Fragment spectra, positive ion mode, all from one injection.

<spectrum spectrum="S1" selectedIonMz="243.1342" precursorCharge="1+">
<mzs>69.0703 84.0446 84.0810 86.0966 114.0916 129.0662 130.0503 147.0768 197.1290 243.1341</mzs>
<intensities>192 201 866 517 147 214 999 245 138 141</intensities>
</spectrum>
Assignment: Ion formula C11H19N2O4+; adduct and structure open. Class: Carboxylic acids and derivatives. (p = 1.00). Retention 1.8 min.
Annotated peaks: 69.0703 C5H9+; 84.0446 C4H6NO+; 84.0810 C5H10N+; 86.0966 C5H12N+; 114.0916 C6H12NO+; 129.0662 C5H9N2O2+; 130.0503 C5H8NO3+; 147.0768 C5H11N2O3+; 197.1290 C10H17N2O2+; 243.1341 precursor

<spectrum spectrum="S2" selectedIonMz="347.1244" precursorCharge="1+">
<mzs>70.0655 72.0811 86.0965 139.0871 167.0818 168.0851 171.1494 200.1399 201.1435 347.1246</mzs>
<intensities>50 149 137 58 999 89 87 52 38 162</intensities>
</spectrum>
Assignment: C17H19N2O6+ fits the precursor and fragments; [M+H]+ of C17H18N2O6. Structure not assigned. Retention 1.8 min.
Annotated peaks: 70.0655 C4H8N+; 72.0811 C4H10N+; 86.0965 C5H12N+; 139.0871 C7H11N2O+; 167.0818 C8H11N2O2+; 347.1246 precursor

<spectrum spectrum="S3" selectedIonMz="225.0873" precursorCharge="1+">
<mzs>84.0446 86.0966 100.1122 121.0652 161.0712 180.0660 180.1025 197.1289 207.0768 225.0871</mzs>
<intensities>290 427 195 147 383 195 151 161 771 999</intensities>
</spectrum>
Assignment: Likely formula C10H12N2O4 ([M+H]+, ion C10H13N2O4+). (p = 0.86). Retention 1.9 min.
Annotated peaks: 84.0446 C4H6NO+; 121.0652 C8H9O+; 161.0712 C9H9N2O+; 180.0660 C9H10NO3+; 207.0768 C10H11N2O3+; 225.0871 precursor
Chance of each structure for C10H12N2O4 [M+H]+: 3-[5-(2-carboxyethyl)pyrazin-2-yl]propanoic acid, O=C(O)CCc1cnc(CCC(=O)O)cn1, p=13%; Oc1cc(CCc2cc(O)[nH]c2O)c(O)[nH]1, p=4%; not listed, p=83%

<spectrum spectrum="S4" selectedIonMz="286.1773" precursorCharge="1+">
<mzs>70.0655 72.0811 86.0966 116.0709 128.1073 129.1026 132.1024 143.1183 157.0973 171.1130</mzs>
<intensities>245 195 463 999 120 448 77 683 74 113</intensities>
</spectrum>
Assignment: Likely formula C13H23N3O4 ([M+H]+, ion C13H24N3O4+). Class: Carboxylic acids and derivatives. (p = 0.98). Retention 1.9 min.
Annotated peaks: 70.0655 C4H8N+; 72.0811 C4H10N+; 86.0966 C5H12N+; 116.0709 C5H10NO2+; 128.1073 C7H14NO+; 129.1026 C6H13N2O+; 132.1024 C6H14NO2+; 143.1183 C7H15N2O+; 157.0973 C7H13N2O2+; 171.1130 C8H15N2O2+
Chance of each structure for C13H23N3O4 [M+H]+: Gly-Ile-Pro, CCC(C)C(NC(=O)CN)C(=O)N1CCCC1C(=O)O, p=50%; Gly-Leu-Pro, CC(C)CC(NC(=O)CN)C(=O)N1CCCC1C(=O)O, p=7%; not listed, p=43%

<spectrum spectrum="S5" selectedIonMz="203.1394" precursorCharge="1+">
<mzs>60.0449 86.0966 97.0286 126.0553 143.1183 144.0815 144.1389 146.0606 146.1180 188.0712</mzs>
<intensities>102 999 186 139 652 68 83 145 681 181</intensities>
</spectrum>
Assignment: Likely formula C9H18N2O3 ([M+H]+, ion C9H19N2O3+). (p = 0.94). Retention 1.9 min.
Annotated peaks: 60.0449 C2H6NO+; 86.0966 C5H12N+; 97.0286 C5H5O2+; 126.0553 C6H8NO2+; 143.1183 C7H15N2O+; 144.1389 C8H18NO+; 146.1180 C7H16NO2+
Chance of each structure for C9H18N2O3 [M+H]+: methyl (2S)-2-[(2-aminoacetyl)amino]-4-methylpentanoate, COC(=O)C(CC(C)C)NC(=O)CN, p=13%; methyl (2S,3S)-2-[(2-aminoacetyl)amino]-3-methylpentanoate, CCC(C)C(NC(=O)CN)C(=O)OC, p=6%; not listed, p=81%

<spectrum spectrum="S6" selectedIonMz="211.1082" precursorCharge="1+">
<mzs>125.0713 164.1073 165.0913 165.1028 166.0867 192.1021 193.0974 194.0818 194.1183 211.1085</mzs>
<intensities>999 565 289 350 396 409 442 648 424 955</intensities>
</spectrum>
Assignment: Likely formula C10H14N2O3 ([M+H]+, ion C10H15N2O3+). (p = 0.82). Retention 1.9 min.
Annotated peaks: 125.0713 C6H9N2O+; 165.1028 C9H13N2O+; 166.0867 C9H12NO2+; 193.0974 C10H13N2O2+; 194.0818 C10H12NO3+; 211.1085 precursor

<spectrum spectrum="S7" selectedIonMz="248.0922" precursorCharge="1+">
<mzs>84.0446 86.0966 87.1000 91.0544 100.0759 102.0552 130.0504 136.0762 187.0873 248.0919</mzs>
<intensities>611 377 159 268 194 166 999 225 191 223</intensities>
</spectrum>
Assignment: Ion formula C13H14NO4+; adduct and structure open. (p = 0.95). Retention 2.0 min.
Annotated peaks: 84.0446 C4H6NO+; 91.0544 C7H7+; 100.0759 C5H10NO+; 102.0552 C4H8NO2+; 130.0504 C5H8NO3+; 136.0762 C8H10NO+; 248.0919 precursor
Chance of each structure: N-Phenylacetylglutamic acid, O=C(O)CCC(NC(=O)Cc1ccccc1)C(=O)O as [M+H-H2O]+, p=30%; 5-oxo-1-(2-phenylacetyl)pyrrolidine-2-carboxylic acid, O=C(O)C1CCC(=O)N1C(=O)Cc1ccccc1 as [M+H]+, p=9%; not listed, p=61%

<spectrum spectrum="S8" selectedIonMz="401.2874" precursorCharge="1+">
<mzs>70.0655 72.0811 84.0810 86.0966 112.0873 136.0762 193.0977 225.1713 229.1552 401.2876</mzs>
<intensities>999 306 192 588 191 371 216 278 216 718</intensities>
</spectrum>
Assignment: Likely formula C18H36N6O4 ([M+H]+, ion C18H37N6O4+). (p = 0.95). Retention 2.0 min.
Annotated peaks: 70.0655 C4H8N+; 72.0811 C4H10N+; 84.0810 C5H10N+; 86.0966 C5H12N+; 112.0873 C5H10N3+; 136.0762 C8H10NO+; 193.0977 C10H13N2O2+; 225.1713 C11H21N4O+; 229.1552 C11H21N2O3+; 401.2876 precursor

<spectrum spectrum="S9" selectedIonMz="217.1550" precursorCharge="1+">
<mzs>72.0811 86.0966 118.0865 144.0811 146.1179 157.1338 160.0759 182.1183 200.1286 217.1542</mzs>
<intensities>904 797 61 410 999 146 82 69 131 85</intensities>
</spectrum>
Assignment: Likely formula C10H20N2O3 ([M+H]+, ion C10H21N2O3+). Class: Carboxylic acids and derivatives. (p = 0.98). Retention 2.0 min.
Annotated peaks: 72.0811 C4H10N+; 86.0966 C5H12N+; 118.0865 C5H12NO2+; 146.1179 C7H16NO2+; 157.1338 C8H17N2O+; 182.1183 C10H16NO2+; 200.1286 C10H18NO3+; 217.1542 precursor
Chance of each structure for C10H20N2O3 [M+H]+: Valylvaline, CC(C)C(N)C(=O)NC(C(=O)O)C(C)C, p=17%; not listed, p=83%

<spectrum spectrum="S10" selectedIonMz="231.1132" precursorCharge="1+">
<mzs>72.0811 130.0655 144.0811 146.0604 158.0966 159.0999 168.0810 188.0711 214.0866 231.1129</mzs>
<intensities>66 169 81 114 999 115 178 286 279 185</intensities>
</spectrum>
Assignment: [M+H]+ of Tetrahydroharman-3-carboxylic acid (C13H14N2O2); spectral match. CC1NC(C(=O)O)Cc2c1[nH]c1ccccc21. (Alkaloids and derivatives / Harmala alkaloids). Retention 2.0 min.
Annotated peaks: 130.0655 C9H8N+ indolylmethyl (quinolinium); 144.0811 C10H10N+; 146.0604 C9H8NO+; 158.0966 C11H12N+; 168.0810 C12H10N+; 188.0711 C11H10NO2+; 214.0866 C13H12NO2+; 231.1129 precursor

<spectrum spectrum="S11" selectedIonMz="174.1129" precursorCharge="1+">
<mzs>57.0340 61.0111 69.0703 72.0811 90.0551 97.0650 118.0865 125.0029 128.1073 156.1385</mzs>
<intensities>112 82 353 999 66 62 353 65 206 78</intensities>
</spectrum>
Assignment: Likely formula C8H15NO3 ([M+H]+, ion C8H16NO3+). Class: Carboxylic acids and derivatives. (p = 0.96). Retention 2.0 min.
Annotated peaks: 57.0340 C3H5O+; 69.0703 C5H9+; 72.0811 C4H10N+; 90.0551 C3H8NO2+; 97.0650 C6H9O+; 118.0865 C5H12NO2+; 128.1073 C7H14NO+
Chance of each structure for C8H15NO3 [M+H]+: 3-methyl-2-(propanoylamino)butanoic acid, CCC(=O)NC(C(=O)O)C(C)C, p=31%; 2-(propanoylamino)pentanoic acid, CCCC(NC(=O)CC)C(=O)O, p=8%; not listed, p=61%

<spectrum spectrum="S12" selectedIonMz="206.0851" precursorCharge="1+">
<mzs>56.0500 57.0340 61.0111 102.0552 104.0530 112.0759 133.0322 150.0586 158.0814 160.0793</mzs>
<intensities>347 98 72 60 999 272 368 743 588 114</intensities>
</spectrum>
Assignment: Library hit: CCC(=O)NC(CCSC)C(=O)O; C8H15NO3S; [M+H]+. Retention 2.0 min.
Annotated peaks: 56.0500 C3H6N+; 57.0340 C3H5O+; 61.0111 C2H5S+; 102.0552 C4H8NO2+; 104.0530 C4H10NS+; 112.0759 C6H10NO+; 133.0322 C5H9O2S+; 150.0586 C5H12NO2S+; 158.0814 C7H12NO3+; 160.0793 C7H14NOS+

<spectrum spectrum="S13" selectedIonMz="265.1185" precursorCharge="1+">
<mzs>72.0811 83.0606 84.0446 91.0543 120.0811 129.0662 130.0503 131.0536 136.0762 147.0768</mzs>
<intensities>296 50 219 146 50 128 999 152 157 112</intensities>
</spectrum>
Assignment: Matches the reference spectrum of Phenylacetylglutamine. Formula C13H16N2O4, ion [M+H]+, structure C(C(=O)NC(CCC(N)=O)C(=O)O)c1ccccc1. Retention 2.0 min.
Annotated peaks: 83.0606 C4H7N2+; 84.0446 C4H6NO+; 91.0543 C7H7+ benzyl/tropylium; 129.0662 C5H9N2O2+; 130.0503 C5H8NO3+; 136.0762 C8H10NO+; 147.0768 C5H11N2O3+

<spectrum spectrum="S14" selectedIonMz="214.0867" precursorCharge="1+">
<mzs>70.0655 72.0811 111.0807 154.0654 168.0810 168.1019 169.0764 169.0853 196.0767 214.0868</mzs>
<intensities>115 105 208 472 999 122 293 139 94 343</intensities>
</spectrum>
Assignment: Tentative composition C13H12NO2+. (p = 0.55). Retention 2.1 min.
Annotated peaks: 154.0654 C11H8N+; 168.0810 C12H10N+; 196.0767 C13H10NO+; 214.0868 precursor

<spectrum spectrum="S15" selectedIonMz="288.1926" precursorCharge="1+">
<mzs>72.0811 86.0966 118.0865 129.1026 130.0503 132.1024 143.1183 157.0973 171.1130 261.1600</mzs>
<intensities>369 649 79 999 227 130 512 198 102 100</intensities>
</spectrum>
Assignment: Likely formula C13H25N3O4 ([M+H]+, ion C13H26N3O4+). Class: Carboxylic acids and derivatives. (p = 0.94). Retention 2.1 min.
Annotated peaks: 72.0811 C4H10N+; 86.0966 C5H12N+; 118.0865 C5H12NO2+; 129.1026 C6H13N2O+; 130.0503 C5H8NO3+; 132.1024 C6H14NO2+; 143.1183 C7H15N2O+; 157.0973 C7H13N2O2+; 171.1130 C8H15N2O2+
Chance of each structure for C13H25N3O4 [M+H]+: Gly-Val-Leu, CC(C)CC(NC(=O)C(NC(=O)CN)C(C)C)C(=O)O, p=31%; Gly-Val-Ile, CCC(C)C(NC(=O)C(NC(=O)CN)C(C)C)C(=O)O, p=7%; not listed, p=62%

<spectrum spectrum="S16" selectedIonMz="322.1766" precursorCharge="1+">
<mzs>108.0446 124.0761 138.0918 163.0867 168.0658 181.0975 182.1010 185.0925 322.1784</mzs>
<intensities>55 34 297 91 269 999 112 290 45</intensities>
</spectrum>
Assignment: Ion formula C16H24N3O4+; adduct and structure open. This ion alone may not settle the call. (p = 0.92). Retention 2.1 min.
Annotated peaks: 108.0446 C6H6NO+; 138.0918 C8H12NO+; 163.0867 C9H11N2O+; 168.0658 C8H10NO3+; 181.0975 C9H13N2O2+; 185.0925 C8H13N2O3+; 322.1784 precursor

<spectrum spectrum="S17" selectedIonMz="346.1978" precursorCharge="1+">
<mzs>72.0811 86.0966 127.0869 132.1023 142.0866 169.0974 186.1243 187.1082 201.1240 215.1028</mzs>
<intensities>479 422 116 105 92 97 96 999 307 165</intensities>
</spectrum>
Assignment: Likely formula C15H27N3O6 ([M+H]+, ion C15H28N3O6+). Class: Polypeptides. (p = 0.96). Retention 2.1 min.
Annotated peaks: 72.0811 C4H10N+; 86.0966 C5H12N+; 127.0869 C6H11N2O+; 132.1023 C6H14NO2+; 142.0866 C7H12NO2+; 169.0974 C8H13N2O2+; 186.1243 C8H16N3O2+; 187.1082 C8H15N2O3+; 201.1240 C9H17N2O3+; 215.1028 C9H15N2O4+
Chance of each structure for C15H27N3O6 [M+H]+: Val-Asp-Ile, CCC(C)C(NC(=O)C(CC(=O)O)NC(=O)C(N)C(C)C)C(=O)O, p=9%; Val-Asp-Leu, CC(C)CC(NC(=O)C(CC(=O)O)NC(=O)C(N)C(C)C)C(=O)O, p=7%; not listed, p=84%

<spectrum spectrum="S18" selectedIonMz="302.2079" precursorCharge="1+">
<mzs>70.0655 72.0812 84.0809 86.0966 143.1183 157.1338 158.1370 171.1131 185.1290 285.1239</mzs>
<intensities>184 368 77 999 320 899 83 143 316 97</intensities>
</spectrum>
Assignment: Likely formula C14H27N3O4 ([M+H]+, ion C14H28N3O4+). (p = 0.99). Retention 2.2 min.
Annotated peaks: 70.0655 C4H8N+; 72.0812 C4H10N+; 84.0809 C5H10N+; 86.0966 C5H12N+; 143.1183 C7H15N2O+; 157.1338 C8H17N2O+; 171.1131 C8H15N2O2+; 185.1290 C9H17N2O2+

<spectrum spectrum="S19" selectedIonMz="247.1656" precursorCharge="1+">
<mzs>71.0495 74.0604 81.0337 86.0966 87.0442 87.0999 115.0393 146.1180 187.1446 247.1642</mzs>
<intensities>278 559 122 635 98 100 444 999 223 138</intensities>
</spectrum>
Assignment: Likely formula C11H22N2O4 ([M+H]+, ion C11H23N2O4+). Class: Carboxylic acids and derivatives. (p = 0.96). Retention 2.2 min.
Annotated peaks: 71.0495 C4H7O+; 74.0604 C3H8NO+; 81.0337 C5H5O+; 86.0966 C5H12N+; 87.0442 C4H7O2+; 115.0393 C5H7O3+; 146.1180 C7H16NO2+; 187.1446 C9H19N2O2+; 247.1642 precursor

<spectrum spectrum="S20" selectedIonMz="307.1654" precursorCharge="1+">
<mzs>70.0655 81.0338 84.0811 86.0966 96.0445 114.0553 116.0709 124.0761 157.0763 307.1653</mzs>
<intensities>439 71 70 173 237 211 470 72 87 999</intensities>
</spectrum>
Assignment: Ion formula C16H23N2O4+; adduct and structure open. Class: Carboxylic acids and derivatives. (p = 0.94). Retention 2.2 min.
Annotated peaks: 70.0655 C4H8N+; 81.0338 C5H5O+; 84.0811 C5H10N+; 86.0966 C5H12N+; 96.0445 C5H6NO+; 114.0553 C5H8NO2+; 116.0709 C5H10NO2+; 124.0761 C7H10NO+; 157.0763 C10H9N2+; 307.1653 precursor

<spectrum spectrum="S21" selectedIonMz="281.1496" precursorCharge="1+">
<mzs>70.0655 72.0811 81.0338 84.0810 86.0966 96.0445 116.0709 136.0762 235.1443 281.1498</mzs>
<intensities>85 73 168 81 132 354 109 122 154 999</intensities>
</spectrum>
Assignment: Likely formula C14H20N2O4 ([M+H]+, ion C14H21N2O4+). Class: Carboxylic acids and derivatives. (p = 0.83). Retention 2.2 min.
Annotated peaks: 70.0655 C4H8N+; 72.0811 C4H10N+; 81.0338 C5H5O+; 84.0810 C5H10N+; 86.0966 C5H12N+; 96.0445 C5H6NO+; 116.0709 C5H10NO2+; 136.0762 C8H10NO+; 235.1443 C13H19N2O2+; 281.1498 precursor
Chance of each structure for C14H20N2O4 [M+H]+: 3-methyl-2-(2-pyridin-3-yloxypropanoylamino)pentanoic acid, CCC(C)C(NC(=O)C(C)Oc1cccnc1)C(=O)O, p=19%; 4-methyl-2-(2-pyridin-3-yloxypropanoylamino)pentanoic acid, CC(C)CC(NC(=O)C(C)Oc1cccnc1)C(=O)O, p=9%; not listed, p=72%

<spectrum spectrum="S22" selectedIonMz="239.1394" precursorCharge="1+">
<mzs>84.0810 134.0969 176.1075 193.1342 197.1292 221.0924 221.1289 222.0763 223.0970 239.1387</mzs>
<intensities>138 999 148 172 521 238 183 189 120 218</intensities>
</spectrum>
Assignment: Likely formula C12H18N2O3 ([M+H]+, ion C12H19N2O3+). (p = 0.82). Retention 2.3 min.
Annotated peaks: 84.0810 C5H10N+; 134.0969 C9H12N+; 176.1075 C11H14NO+; 193.1342 C11H17N2O+; 197.1292 C10H17N2O2+; 221.1289 C12H17N2O2+; 239.1387 precursor
Chance of each structure for C12H18N2O3 [M+H]+: CC(=O)NC(CCCCn1cccc1)C(=O)O (in silico), p=14%; not listed, p=86%

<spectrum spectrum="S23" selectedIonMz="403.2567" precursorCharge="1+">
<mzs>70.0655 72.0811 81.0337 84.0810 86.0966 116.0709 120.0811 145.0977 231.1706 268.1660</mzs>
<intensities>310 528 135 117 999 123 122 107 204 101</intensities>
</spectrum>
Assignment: Likely formula C18H34N4O6 ([M+H]+, ion C18H35N4O6+). (p = 0.95). Retention 2.3 min.
Annotated peaks: 70.0655 C4H8N+; 72.0811 C4H10N+; 81.0337 C5H5O+; 84.0810 C5H10N+; 86.0966 C5H12N+; 116.0709 C5H10NO2+; 120.0811 C8H10N+; 145.0977 C6H13N2O2+; 231.1706 C11H23N2O3+; 268.1660 C13H22N3O3+

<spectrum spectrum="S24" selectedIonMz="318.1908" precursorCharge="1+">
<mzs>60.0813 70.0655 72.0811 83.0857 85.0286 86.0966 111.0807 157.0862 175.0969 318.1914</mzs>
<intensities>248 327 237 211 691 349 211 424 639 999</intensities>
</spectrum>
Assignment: CAR 8:1;O2, C15H27NO6, [M+H]+; acylcarnitine by its class-specific fragments. Retention 2.3 min.
Annotated peaks: 60.0813 C3H10N+; 70.0655 C4H8N+; 72.0811 C4H10N+; 83.0857 C6H11+; 85.0286 C4H5O2+; 86.0966 C5H12N+; 111.0807 C7H11O+; 157.0862 C8H13O3+; 175.0969 C8H15O4+; 318.1914 precursor

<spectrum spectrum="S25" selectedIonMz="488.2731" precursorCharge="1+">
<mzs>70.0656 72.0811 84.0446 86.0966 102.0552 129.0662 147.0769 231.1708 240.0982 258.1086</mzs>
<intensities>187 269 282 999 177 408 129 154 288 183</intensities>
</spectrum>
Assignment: Likely formula C21H37N5O8 ([M+H]+, ion C21H38N5O8+). (p = 0.95). Retention 2.3 min.
Annotated peaks: 70.0656 C4H8N+; 72.0811 C4H10N+; 84.0446 C4H6NO+; 86.0966 C5H12N+; 102.0552 C4H8NO2+; 129.0662 C5H9N2O2+; 147.0769 C5H11N2O3+; 231.1708 C11H23N2O3+; 240.0982 C10H14N3O4+; 258.1086 C10H16N3O5+

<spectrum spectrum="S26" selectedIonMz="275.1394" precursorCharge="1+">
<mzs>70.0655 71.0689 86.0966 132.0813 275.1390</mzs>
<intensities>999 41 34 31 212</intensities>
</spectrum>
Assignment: Likely formula C15H18N2O3 ([M+H]+, ion C15H19N2O3+). (p = 0.96). Retention 2.3 min.
Annotated peaks: 70.0655 C4H8N+; 275.1390 precursor
Chance of each structure for C15H18N2O3 [M+H]+: O=C(O)C1Cc2ccccc2CN1C(=O)C1CCCN1, p=32%; O=C(NC1(C(=O)O)Cc2ccccc2C1)C1CCCN1 (in silico), p=5%; O=C(O)C1c2ccccc2CCN1C(=O)C1CCCN1, p=4%; not listed, p=59%

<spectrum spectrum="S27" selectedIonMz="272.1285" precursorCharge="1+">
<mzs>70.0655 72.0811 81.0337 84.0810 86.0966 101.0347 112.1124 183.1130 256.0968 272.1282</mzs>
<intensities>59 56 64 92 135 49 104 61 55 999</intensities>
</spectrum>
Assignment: Tentative composition C16H18NO3+. (p = 0.87). Retention 2.3 min.
Annotated peaks: 70.0655 C4H8N+; 72.0811 C4H10N+; 81.0337 C5H5O+; 84.0810 C5H10N+; 86.0966 C5H12N+; 256.0968 C15H14NO3+; 272.1282 precursor

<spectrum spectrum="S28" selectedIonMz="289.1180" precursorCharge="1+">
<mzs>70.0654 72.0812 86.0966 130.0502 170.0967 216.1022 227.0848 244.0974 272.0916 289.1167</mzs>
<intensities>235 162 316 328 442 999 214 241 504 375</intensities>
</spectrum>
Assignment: Tentative composition C15H17N2O4+. (p = 0.55). Retention 2.3 min.
Annotated peaks: 70.0654 C4H8N+; 72.0812 C4H10N+; 86.0966 C5H12N+; 130.0502 C5H8NO3+; 170.0967 C12H12N+; 216.1022 C13H14NO2+; 244.0974 C14H14NO3+; 272.0916 C15H14NO4+; 289.1167 precursor

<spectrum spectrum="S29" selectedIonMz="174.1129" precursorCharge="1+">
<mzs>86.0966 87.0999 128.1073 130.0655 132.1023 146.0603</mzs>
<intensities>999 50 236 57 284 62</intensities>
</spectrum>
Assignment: [M+H]+ of N-acetyl-l-leucine (C8H15NO3); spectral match. CC(=O)NC(CC(C)C)C(=O)O Regioisomers cannot be ruled out by MS2. Retention 2.4 min.
Annotated peaks: 86.0966 C5H12N+; 128.1073 C7H14NO+; 132.1023 C6H14NO2+

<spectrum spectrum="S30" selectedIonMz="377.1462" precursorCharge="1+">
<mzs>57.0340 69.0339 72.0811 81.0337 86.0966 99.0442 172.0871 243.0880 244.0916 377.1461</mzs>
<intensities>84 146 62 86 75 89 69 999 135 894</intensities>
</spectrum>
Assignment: C17H20N4O6, [M+H]+: Riboflavin or an isomer (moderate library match). Cc1cc2nc3c(=O)[nH]c(=O)nc-3n(CC(O)C(O)C(O)CO)c2cc1C. Retention 2.4 min.
Annotated peaks: 57.0340 C3H5O+; 69.0339 C4H5O+; 81.0337 C5H5O+; 99.0442 C5H7O2+; 172.0871 C10H10N3+; 243.0880 C12H11N4O2+; 377.1461 precursor

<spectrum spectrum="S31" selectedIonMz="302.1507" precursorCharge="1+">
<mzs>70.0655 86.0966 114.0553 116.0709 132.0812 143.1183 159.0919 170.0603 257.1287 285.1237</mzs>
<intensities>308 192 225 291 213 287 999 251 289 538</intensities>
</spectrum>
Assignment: trp-pro, NC(Cc1c[nH]c2ccccc12)C(=O)N1CCCC1C(=O)O or a close isomer (C16H19N3O3, [M+H]+). Class: Carboxylic acids and derivatives. (p = 0.90). Retention 2.4 min.
Annotated peaks: 70.0655 C4H8N+; 86.0966 C5H12N+; 114.0553 C5H8NO2+; 116.0709 C5H10NO2+; 132.0812 C9H10N+; 143.1183 C7H15N2O+; 159.0919 C10H11N2+; 170.0603 C11H8NO+; 257.1287 C15H17N2O2+; 285.1237 C16H17N2O3+
Chance of each structure for C16H19N3O3 [M+H]+: trp-pro, NC(Cc1c[nH]c2ccccc12)C(=O)N1CCCC1C(=O)O, p=90%; not listed, p=10%

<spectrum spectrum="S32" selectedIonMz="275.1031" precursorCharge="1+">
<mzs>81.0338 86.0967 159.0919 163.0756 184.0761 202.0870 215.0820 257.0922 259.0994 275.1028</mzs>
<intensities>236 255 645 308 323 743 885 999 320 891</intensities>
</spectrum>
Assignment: Best formula C14H14N2O4 as [M+H]+; not identified further. Retention 2.5 min.
Annotated peaks: 81.0338 C5H5O+; 159.0919 C10H11N2+; 163.0756 C10H11O2+; 184.0761 C12H10NO+; 202.0870 C12H12NO2+; 215.0820 C12H11N2O2+; 257.0922 C14H13N2O3+; 275.1028 precursor

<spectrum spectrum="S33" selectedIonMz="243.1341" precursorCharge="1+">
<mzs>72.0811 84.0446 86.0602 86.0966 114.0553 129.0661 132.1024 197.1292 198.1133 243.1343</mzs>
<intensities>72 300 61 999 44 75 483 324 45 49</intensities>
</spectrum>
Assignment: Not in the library, but it fragments like Pyroglutamylvaline (CC(C)C(NC(=O)C1CCC(=O)N1)C(=O)O) offset by +14.0157 = +CH2. So [M+H]+ of C11H18N2O4. The scaffold is a hypothesis. Retention 2.5 min.
Annotated peaks: 72.0811 C4H10N+; 84.0446 C4H6NO+; 86.0966 C5H12N+; 129.0661 C5H9N2O2+; 132.1024 C6H14NO2+; 197.1292 C10H17N2O2+; 243.1343 precursor

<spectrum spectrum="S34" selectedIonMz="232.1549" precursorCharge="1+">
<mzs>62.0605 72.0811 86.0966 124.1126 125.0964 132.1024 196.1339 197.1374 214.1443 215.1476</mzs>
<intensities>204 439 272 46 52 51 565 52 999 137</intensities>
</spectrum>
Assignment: Ion formula C11H22NO4+; adduct and structure open. (p = 0.99). Retention 2.5 min.
Annotated peaks: 62.0605 C2H8NO+; 72.0811 C4H10N+; 86.0966 C5H12N+; 124.1126 C8H14N+; 125.0964 C8H13O+; 132.1024 C6H14NO2+; 196.1339 C11H18NO2+; 214.1443 C11H20NO3+

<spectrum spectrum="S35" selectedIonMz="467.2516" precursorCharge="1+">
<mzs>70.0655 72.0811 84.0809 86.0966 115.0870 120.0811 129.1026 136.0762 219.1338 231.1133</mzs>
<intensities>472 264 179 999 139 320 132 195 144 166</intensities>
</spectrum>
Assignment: Likely formula C22H34N4O7 ([M+H]+, ion C22H35N4O7+). Class: Polypeptides. (p = 0.94). Retention 2.5 min.
Annotated peaks: 70.0655 C4H8N+; 72.0811 C4H10N+; 84.0809 C5H10N+; 86.0966 C5H12N+; 115.0870 C5H11N2O+; 120.0811 C8H10N+; 129.1026 C6H13N2O+; 136.0762 C8H10NO+; 219.1338 C9H19N2O4+; 231.1133 C13H15N2O2+
Chance of each structure for C22H34N4O7 [M+H]+: CCC(C)C(NC(=O)C(NC(=O)C(N)Cc1ccccc1)C(C)O)C(=O)NC(CO)C(=O)O (in silico), p=15%; not listed, p=85%

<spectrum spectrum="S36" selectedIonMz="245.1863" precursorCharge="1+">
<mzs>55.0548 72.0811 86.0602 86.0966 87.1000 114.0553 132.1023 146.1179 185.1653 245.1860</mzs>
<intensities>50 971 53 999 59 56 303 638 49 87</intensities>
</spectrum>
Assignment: Likely formula C12H24N2O3 ([M+H]+, ion C12H25N2O3+). Class: Carboxylic acids and derivatives. (p = 0.99). Retention 2.5 min.
Annotated peaks: 55.0548 C4H7+; 72.0811 C4H10N+; 86.0602 C4H8NO+; 86.0966 C5H12N+; 114.0553 C5H8NO2+; 132.1023 C6H14NO2+; 146.1179 C7H16NO2+; 185.1653 C10H21N2O+; 245.1860 precursor

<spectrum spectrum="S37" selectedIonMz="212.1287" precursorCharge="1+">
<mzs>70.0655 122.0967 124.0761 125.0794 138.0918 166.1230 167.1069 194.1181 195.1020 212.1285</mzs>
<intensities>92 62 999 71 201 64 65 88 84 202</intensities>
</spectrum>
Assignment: Ion formula C11H18NO3+; adduct and structure open. (p = 1.00). Retention 2.5 min.
Annotated peaks: 70.0655 C4H8N+; 122.0967 C8H12N+; 124.0761 C7H10NO+; 138.0918 C8H12NO+; 166.1230 C10H16NO+; 167.1069 C10H15O2+; 194.1181 C11H16NO2+; 195.1020 C11H15O3+; 212.1285 precursor

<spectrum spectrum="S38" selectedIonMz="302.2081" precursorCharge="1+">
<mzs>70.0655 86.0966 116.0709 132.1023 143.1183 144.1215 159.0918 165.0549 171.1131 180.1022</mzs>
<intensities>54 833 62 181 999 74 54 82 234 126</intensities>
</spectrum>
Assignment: Likely formula C14H27N3O4 ([M+H]+, ion C14H28N3O4+). (p = 0.97). Retention 2.5 min.
Annotated peaks: 70.0655 C4H8N+; 86.0966 C5H12N+; 116.0709 C5H10NO2+; 132.1023 C6H14NO2+; 143.1183 C7H15N2O+; 159.0918 C10H11N2+; 165.0549 C9H9O3+; 171.1131 C8H15N2O2+
Chance of each structure for C14H27N3O4 [M+H]+: Gly-Ile-Ile, CCC(C)C(NC(=O)C(NC(=O)CN)C(C)CC)C(=O)O, p=17%; Gly-Leu-Ile, CCC(C)C(NC(=O)C(CC(C)C)NC(=O)CN)C(=O)O, p=5%; Gly-Ile-Leu, CCC(C)C(NC(=O)CN)C(=O)NC(CC(C)C)C(=O)O, p=4%; not listed, p=74%

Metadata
Source: Homo sapiens
Instrument: Q Exactive
Preparation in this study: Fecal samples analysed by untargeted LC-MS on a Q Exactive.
Clinical group: inflammatory bowel disease
Material: feces
Title: IBD Stool Samples Metabolomics
Tags: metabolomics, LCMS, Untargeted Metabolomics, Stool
